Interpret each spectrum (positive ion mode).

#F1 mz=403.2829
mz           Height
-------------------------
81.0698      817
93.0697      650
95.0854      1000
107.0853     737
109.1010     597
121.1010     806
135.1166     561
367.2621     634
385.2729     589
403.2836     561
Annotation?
Assigned ions: 107.0853 C8H11+, 95.0854 C7H11+. Formula C25H38O4, ion [M+H]+. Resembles terpestacin (CC1=CCC2(C)C(=O)C(O)=C(C(C)CO)C2CC=C(C)C(O)CCC(C)=CCC1) but not peak for peak; possibly an isomer. Could also be CC1=CCC2(C)C(=O)C(=O)C(=C(C)CO)C2CCC(C)C(O)CCC(C)=CCC1. Belongs to Organic oxygen compounds > Organooxygen compounds. Retention time: 5.6 min.

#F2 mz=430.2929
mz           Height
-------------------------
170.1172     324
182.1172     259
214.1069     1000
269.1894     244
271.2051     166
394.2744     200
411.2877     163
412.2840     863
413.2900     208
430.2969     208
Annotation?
Losses: H2O (water) to 412.2840, H4O2 (two waters) to 394.2744. [M+H]+ of C26H39NO4; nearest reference CCC(C)c1c(O)c(C(=O)C2C3C(C)CC(C)CC3C=CC2C2(C)OC2C)c(O)n1C, or a close isomer. Retention time: 5.6 min.

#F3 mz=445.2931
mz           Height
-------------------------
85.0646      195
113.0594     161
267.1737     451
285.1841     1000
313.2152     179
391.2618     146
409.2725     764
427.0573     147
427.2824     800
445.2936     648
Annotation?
Assigned ions: 427.2824 C27H39O4+, 409.2725 C27H37O3+, 285.1841 C19H25O2+. Composition C27H41O5+; not identified further. Likely class: Steroids and steroid derivatives. Confidence 1.00. Retention time: 5.5 min.

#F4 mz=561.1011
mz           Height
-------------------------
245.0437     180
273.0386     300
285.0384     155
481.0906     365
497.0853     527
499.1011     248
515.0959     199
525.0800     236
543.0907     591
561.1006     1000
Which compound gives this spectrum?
Fragments: 543.0907 C29H19O11+, 497.0853 C28H17O9+, 481.0906 C28H17O8+, 273.0386 C14H9O6+. Composition C29H21O12+; not identified further. Confidence 0.99. Retention time: 5.6 min.

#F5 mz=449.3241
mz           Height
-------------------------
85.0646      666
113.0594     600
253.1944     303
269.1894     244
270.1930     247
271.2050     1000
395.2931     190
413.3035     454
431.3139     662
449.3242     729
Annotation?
Main product ions: 431.3139 C27H43O4+, 271.2050 C19H27O+, 85.0646 C5H9O+. Ion formula probably C27H45O5+. Confidence 0.59. Retention time: 5.6 min.

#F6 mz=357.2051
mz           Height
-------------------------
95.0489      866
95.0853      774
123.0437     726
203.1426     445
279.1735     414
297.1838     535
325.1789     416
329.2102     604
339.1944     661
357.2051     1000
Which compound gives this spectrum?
Assigned ions: 339.1944 C22H27O3+, 329.2102 C21H29O3+, 297.1838 C20H25O2+, 123.0437 C7H7O2+, 95.0853 C7H11+, 95.0489 C6H7O+. Composition C22H29O4+; not identified further. Likely class: Prenol lipids. Confidence 1.00. Retention time: 5.6 min.

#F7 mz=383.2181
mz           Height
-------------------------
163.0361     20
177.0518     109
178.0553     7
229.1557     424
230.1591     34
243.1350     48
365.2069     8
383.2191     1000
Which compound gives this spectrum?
Main product ions: 243.1350 C14H20NaO2+, 229.1557 C14H22NaO+, 177.0518 C8H10NaO3+. C22H32NaO4+; most likely C22H32O4 as [M+Na]+. No structure assigned. Likely class: Prenol lipids. Confidence 0.98. Retention time: 5.5 min.

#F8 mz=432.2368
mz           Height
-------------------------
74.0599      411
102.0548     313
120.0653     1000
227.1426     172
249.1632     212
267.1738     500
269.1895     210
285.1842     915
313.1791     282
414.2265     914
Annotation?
Main product ions: 285.1842 C19H25O2+, 120.0653 C4H10NO3+. C24H34NO6+; most likely C24H33NO6 as [M+H]+. No structure assigned. Confidence 0.70. Retention time: 5.5 min.

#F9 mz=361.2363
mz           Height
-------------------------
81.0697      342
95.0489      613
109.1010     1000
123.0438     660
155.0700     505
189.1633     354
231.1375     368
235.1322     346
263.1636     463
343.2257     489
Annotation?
Main product ions: 123.0438 C7H7O2+, 109.1010 C8H13+, 95.0489 C6H7O+. Composition C22H33O4+; not identified further. Likely class: Prenol lipids. Confidence 1.00. Retention time: 5.6 min.

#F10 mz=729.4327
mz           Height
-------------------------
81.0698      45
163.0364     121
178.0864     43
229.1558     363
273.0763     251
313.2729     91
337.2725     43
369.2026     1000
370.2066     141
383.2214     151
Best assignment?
Unknown. Retention time: 5.5 min.

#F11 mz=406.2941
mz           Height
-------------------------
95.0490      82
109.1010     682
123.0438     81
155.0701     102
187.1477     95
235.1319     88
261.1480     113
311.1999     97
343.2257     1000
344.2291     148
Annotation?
Main product ions: 343.2257 C22H31O3+, 261.1480 C16H21O3+, 109.1010 C8H13+. C24H40NO4+; most likely C24H36O4 as [M+NH4]+. No structure assigned. Likely class: Prenol lipids. Confidence 0.99. Retention time: 5.6 min.

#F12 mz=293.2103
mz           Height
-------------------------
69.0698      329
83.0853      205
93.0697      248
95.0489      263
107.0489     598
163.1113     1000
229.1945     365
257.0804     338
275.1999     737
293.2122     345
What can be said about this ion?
Main product ions: 275.1999 C18H27O2+, 229.1945 C17H25+, 163.1113 C11H15O+, 107.0489 C7H7O+. Composition C18H29O3+; not identified further. Confidence 1.00. Retention time: 5.5 min.

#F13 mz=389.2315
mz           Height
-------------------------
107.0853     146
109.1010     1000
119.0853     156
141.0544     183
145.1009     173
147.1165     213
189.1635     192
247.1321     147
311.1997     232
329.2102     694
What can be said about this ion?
Fragment formulas: 329.2102 C21H29O3+, 311.1997 C21H27O2+, 189.1635 C14H21+, 147.1165 C11H15+, 141.0544 C7H9O3+, 109.1010 C8H13+. Composition C23H33O5+; not identified further. Likely class: Prenol lipids. Confidence 0.93. Retention time: 5.5 min.

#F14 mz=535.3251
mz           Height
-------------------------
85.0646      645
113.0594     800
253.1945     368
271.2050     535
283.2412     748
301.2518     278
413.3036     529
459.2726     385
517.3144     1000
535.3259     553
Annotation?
Fragments: 517.3144 C30H45O7+, 283.2412 C21H31+, 113.0594 C6H9O2+. Composition C30H47O8+; not identified further. Likely class: Steroids and steroid derivatives. Confidence 0.99. Retention time: 5.5 min.

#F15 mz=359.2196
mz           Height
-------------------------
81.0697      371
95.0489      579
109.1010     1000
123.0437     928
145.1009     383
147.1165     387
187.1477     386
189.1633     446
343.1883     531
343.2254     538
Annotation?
Assigned ions: 123.0437 C7H7O2+, 109.1010 C8H13+. Composition C22H31O4+; not identified further. Likely class: Prenol lipids. Confidence 0.98. Retention time: 5.5 min.

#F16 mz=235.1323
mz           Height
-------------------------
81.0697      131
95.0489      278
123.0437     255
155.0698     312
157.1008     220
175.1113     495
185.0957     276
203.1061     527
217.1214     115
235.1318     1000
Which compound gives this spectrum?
Peaks explained: 203.1061 C13H15O2+, 175.1113 C12H15O+, 155.0698 C8H11O3+, 95.0489 C6H7O+. Composition C14H19O3+; not identified further. Confidence 1.00. Retention time: 5.6 min.

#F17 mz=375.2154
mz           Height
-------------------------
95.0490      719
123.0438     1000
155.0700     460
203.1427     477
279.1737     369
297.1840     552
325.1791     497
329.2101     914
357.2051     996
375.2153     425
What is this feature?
Main product ions: 357.2051 C22H29O4+, 329.2101 C21H29O3+, 123.0438 C7H7O2+. Composition C22H31O5+; not identified further. Likely class: Prenol lipids. Confidence 1.00. Retention time: 5.6 min.

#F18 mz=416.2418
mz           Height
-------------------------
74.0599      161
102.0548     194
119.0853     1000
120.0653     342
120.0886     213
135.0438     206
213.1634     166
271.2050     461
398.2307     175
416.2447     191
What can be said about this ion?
Main product ions: 271.2050 C19H27O+, 120.0653 C4H10NO3+, 119.0853 C9H11+. C24H34NO5+; most likely C24H33NO5 as [M+H]+. No structure assigned. Confidence 0.89. Retention time: 5.5 min.

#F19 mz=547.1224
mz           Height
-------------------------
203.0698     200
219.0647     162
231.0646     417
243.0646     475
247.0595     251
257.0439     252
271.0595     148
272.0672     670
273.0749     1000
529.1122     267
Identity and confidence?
Fragments: 529.1122 C29H21O10+, 273.0749 C15H13O5+, 257.0439 C14H9O5+, 247.0595 C13H11O5+, 243.0646 C14H11O4+, 231.0646 C13H11O4+. C29H23O11+; most likely C29H22O11 as [M+H]+. No structure assigned. Confidence 0.91. Retention time: 5.6 min.

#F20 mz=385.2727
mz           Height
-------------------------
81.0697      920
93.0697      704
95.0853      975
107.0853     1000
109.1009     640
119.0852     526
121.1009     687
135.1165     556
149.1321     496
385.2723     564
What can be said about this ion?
Fragment formulas: 107.0853 C8H11+, 95.0853 C7H11+, 81.0697 C6H9+. Composition C25H37O3+; not identified further. Likely class: Prenol lipids. Confidence 1.00. Retention time: 5.5 min.

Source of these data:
Organism: Alternaria
MS platform: Q Exactive
Preparation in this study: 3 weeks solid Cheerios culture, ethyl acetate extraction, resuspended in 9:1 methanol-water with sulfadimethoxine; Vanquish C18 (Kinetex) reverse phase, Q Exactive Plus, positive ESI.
Time: 3 weeks
Extract: ethyl acetate
Material: fungal culture extract
Method: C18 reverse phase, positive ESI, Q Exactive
Project: Chemical and Genetic Fungal Diversity
Accession: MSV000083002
